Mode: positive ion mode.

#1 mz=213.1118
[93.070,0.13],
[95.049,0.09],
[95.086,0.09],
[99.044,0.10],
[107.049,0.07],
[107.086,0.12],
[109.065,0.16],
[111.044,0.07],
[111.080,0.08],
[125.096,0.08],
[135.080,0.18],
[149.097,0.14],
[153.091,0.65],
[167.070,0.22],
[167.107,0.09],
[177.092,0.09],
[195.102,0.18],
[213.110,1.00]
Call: Not annotated. Eluted at 101 s.

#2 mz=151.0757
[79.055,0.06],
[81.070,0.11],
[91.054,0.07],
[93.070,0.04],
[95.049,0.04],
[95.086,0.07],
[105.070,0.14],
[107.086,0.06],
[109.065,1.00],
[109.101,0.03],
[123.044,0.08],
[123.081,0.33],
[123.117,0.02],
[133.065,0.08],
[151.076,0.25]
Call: Ion formula C9H11O2+; adduct and structure open. Eluted at 102 s.
Peak assignments: m/z 151.076 precursor | m/z 133.065 C9H9O+ (loss of H2O) | m/z 123.081 C8H11O+ (loss of CO) | m/z 123.044 C7H7O2+ (loss of C2H4) | m/z 109.065 C7H9O+ (loss of C2H2O) | m/z 107.086 C8H11+ (loss of CO2) | m/z 105.070 C8H9+ (loss of CH2O2) | m/z 95.086 C7H11+ (loss of C2O2) | m/z 95.049 C6H7O+ (loss of C3H4O) | m/z 91.054 C7H7+ (loss of C2H4O2) | m/z 81.070 C6H9+ (loss of C3H2O2) | m/z 79.055 C6H7+ (loss of C3H4O2)

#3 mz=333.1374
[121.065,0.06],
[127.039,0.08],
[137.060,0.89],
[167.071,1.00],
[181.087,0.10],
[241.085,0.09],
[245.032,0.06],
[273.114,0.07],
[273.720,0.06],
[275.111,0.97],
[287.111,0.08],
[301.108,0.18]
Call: Not annotated. Eluted at 105 s.

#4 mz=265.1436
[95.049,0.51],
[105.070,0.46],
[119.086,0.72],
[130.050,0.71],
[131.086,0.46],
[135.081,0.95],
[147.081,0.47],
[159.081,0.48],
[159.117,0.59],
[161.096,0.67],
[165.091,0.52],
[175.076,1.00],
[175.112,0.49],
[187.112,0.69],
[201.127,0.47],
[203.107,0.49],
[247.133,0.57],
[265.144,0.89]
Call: Ion formula C15H21O4+; adduct and structure open. Eluted at 106 s.
Peak assignments: m/z 265.144 precursor | m/z 247.133 C15H19O3+ (loss of H2O) | m/z 203.107 C13H15O2+ (loss of C2H6O2) | m/z 201.127 C14H17O+ (loss of CH2O2 + H2O) | m/z 187.112 C13H15O+ (loss of C2H6O3) | m/z 175.112 C12H15O+ (loss of C3H6O3) | m/z 175.076 C11H11O2+ (loss of C4H10O2) | m/z 165.091 C10H13O2+ | m/z 161.096 C11H13O+ | m/z 159.117 C12H15+ | m/z 159.081 C11H11O+ | m/z 147.081 C10H11O+ | m/z 135.081 C9H11O+ | m/z 131.086 C10H11+ | m/z 119.086 C9H11+ | m/z 105.070 C8H9+ | m/z 95.049 C6H7O+

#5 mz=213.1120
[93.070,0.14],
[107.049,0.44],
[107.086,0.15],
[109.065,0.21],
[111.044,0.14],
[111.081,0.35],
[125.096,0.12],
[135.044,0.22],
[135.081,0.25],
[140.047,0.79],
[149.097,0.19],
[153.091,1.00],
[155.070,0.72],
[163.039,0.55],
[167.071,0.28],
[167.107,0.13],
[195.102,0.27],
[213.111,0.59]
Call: No annotation. Eluted at 107 s.

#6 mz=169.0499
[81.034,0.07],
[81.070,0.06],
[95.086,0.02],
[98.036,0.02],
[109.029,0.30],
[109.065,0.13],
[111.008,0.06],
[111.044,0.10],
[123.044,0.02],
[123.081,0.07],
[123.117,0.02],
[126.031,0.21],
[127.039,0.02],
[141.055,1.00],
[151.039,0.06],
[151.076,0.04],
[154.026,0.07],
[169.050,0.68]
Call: Ion formula C8H9O4+; adduct and structure open. Eluted at 107 s.
Peak assignments: m/z 169.050 precursor | m/z 151.039 C8H7O3+ (loss of H2O) | m/z 141.055 C7H9O3+ (loss of CO) | m/z 126.031 C6H6O3+• | m/z 111.044 C6H7O2+ (loss of C2H2O2) | m/z 111.008 C5H3O3+ (loss of C3H6O) | m/z 109.029 C6H5O2+ (loss of C2H4O2) | m/z 81.070 C6H9+ (loss of C2O4) | m/z 81.034 C5H5O+ (loss of C3H4O3)

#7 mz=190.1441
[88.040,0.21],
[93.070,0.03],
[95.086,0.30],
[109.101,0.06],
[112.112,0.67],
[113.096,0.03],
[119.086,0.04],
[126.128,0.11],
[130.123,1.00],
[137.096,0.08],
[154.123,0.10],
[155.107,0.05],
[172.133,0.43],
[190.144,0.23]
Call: Likely formula C9H19NO3 ([M+H]+, ion C9H20NO3+). Class: Carboxylic acids and derivatives. Eluted at 109 s.
Possible structures for C9H19NO3 [M+H]+ (probability): CCCCCC(O)C(N)CC(=O)O (in silico) 0.19 | CCCCC(O)CC(N)CC(=O)O (in silico) 0.03 | other 0.78
Peak assignments: m/z 190.144 precursor | m/z 172.133 C9H18NO2+ (loss of H2O) | m/z 155.107 C9H15O2+ (loss of H2O + NH3) | m/z 154.123 C9H16NO+ (loss of 2 H2O) | m/z 137.096 C9H13O+ (loss of 2 H2O + NH3) | m/z 130.123 C7H16NO+ (loss of C2H4O2) | m/z 126.128 C8H16N+ (loss of CH2O2 + H2O) | m/z 112.112 C7H14N+ (loss of C2H6O3) | m/z 109.101 C8H13+ (loss of CH7NO3) | m/z 95.086 C7H11+ (loss of C2H9NO3) | m/z 88.040 C3H6NO2+

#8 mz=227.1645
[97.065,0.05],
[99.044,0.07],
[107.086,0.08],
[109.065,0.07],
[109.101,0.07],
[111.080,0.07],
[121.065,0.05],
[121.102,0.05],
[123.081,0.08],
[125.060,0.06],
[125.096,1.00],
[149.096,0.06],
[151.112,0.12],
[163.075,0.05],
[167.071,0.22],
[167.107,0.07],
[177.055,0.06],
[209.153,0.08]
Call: Likely formula C13H22O3 ([M+H]+, ion C13H23O3+). Eluted at 110 s.
Peak assignments: m/z 209.153 C13H21O2+ (loss of H2O) | m/z 167.107 C10H15O2+ (loss of C3H8O) | m/z 151.112 C10H15O+ (loss of C3H8O2) | m/z 149.096 C10H13O+ (loss of C3H10O2) | m/z 125.096 C8H13O+ | m/z 125.060 C7H9O2+ | m/z 123.081 C8H11O+ | m/z 121.102 C9H13+ | m/z 121.065 C8H9O+ | m/z 111.080 C7H11O+ | m/z 109.101 C8H13+ | m/z 109.065 C7H9O+ | m/z 107.086 C8H11+ | m/z 99.044 C5H7O2+ | m/z 97.065 C6H9O+

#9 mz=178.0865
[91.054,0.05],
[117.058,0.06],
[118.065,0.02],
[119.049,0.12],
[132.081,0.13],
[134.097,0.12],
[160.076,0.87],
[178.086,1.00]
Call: Likely formula C10H11NO2 ([M+H]+, ion C10H12NO2+). Eluted at 110 s.
Possible structures for C10H11NO2 [M+H]+ (probability): CN1CC23CC1C=CC2=CC(=O)O3 0.07 | 3-(methylaminomethyl)-3H-2-benzofuran-1-one, CNCC1OC(=O)c2ccccc21 0.06 | other 0.87
Peak assignments: m/z 178.086 precursor | m/z 160.076 C10H10NO+ (loss of H2O) | m/z 134.097 C9H12N+ (loss of CO2) | m/z 132.081 C9H10N+ (loss of CH2O2) | m/z 119.049 C8H7O+ (loss of C2H5NO) | m/z 91.054 C7H7+ (loss of C3H5NO2)

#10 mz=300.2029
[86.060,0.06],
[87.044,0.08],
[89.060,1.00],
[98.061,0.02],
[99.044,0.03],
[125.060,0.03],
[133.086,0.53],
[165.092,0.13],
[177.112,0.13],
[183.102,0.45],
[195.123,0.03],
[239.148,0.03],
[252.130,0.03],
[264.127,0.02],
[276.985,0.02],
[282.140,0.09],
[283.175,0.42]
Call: Best structure, with high confidence: Hexaethylene glycol, OCCOCCOCCOCCOCCOCCO (C12H26O7, [M+NH4]+). Class: Organooxygen compounds. Eluted at 116 s.
Possible structures for C12H26O7 [M+NH4]+ (probability): Hexaethylene glycol, OCCOCCOCCOCCOCCOCCO 0.91 | other 0.09
Peak assignments: m/z 283.175 C12H27O7+ (loss of NH3) | m/z 183.102 C10H15O3+ | m/z 165.092 C10H13O2+ | m/z 133.086 C6H13O3+ (piece *CCOCCOCCO) | m/z 89.060 C4H9O2+ (piece *CCOCCO) | m/z 87.044 C4H7O2+

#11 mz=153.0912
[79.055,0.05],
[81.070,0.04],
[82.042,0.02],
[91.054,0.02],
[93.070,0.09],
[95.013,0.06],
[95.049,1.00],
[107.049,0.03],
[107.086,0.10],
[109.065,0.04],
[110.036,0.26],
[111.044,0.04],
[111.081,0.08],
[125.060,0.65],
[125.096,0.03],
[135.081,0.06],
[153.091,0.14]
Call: Ion formula C9H13O2+; adduct and structure open. Eluted at 118 s.
Peak assignments: m/z 153.091 precursor | m/z 135.081 C9H11O+ (loss of H2O) | m/z 125.060 C7H9O2+ (loss of C2H4) | m/z 111.081 C7H11O+ (loss of C2H2O) | m/z 111.044 C6H7O2+ (loss of C3H6) | m/z 110.036 C6H6O2+• | m/z 109.065 C7H9O+ (loss of C2H4O) | m/z 107.086 C8H11+ (loss of CH2O2) | m/z 95.049 C6H7O+ (loss of C3H6O) | m/z 95.013 C5H3O2+ (loss of C4H10) | m/z 93.070 C7H9+ (loss of C2H4O2) | m/z 79.055 C6H7+ (loss of C3H6O2)

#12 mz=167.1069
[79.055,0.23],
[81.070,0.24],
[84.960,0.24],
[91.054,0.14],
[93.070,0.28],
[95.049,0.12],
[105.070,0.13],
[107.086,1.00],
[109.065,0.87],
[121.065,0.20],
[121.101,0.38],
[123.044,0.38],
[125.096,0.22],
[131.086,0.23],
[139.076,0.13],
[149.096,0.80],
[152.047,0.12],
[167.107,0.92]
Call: Ion formula C10H15O2+; adduct and structure open. Eluted at 118 s.
Peak assignments: m/z 167.107 precursor | m/z 149.096 C10H13O+ (loss of H2O) | m/z 139.076 C8H11O2+ (loss of C2H4) | m/z 131.086 C10H11+ (loss of 2 H2O) | m/z 125.096 C8H13O+ (loss of C2H2O) | m/z 123.044 C7H7O2+ (loss of C3H8) | m/z 121.101 C9H13+ (loss of CH2O2) | m/z 121.065 C8H9O+ (loss of C2H6O) | m/z 109.065 C7H9O+ (loss of C3H6O) | m/z 107.086 C8H11+ (loss of C2H4O2) | m/z 105.070 C8H9+ (loss of C2H6O2) | m/z 95.049 C6H7O+ (loss of C4H8O) | m/z 93.070 C7H9+ (loss of C3H6O2) | m/z 91.054 C7H7+ (loss of C3H8O2) | m/z 81.070 C6H9+ (loss of C4H6O2) | m/z 79.055 C6H7+ (loss of C4H8O2)

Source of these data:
Species named by the depositors: Homo sapiens
Instrument: Q Exactive
Material: surface swab
Extract: ethanol
Setting: house
Dataset: Homechem LCMS data
Repository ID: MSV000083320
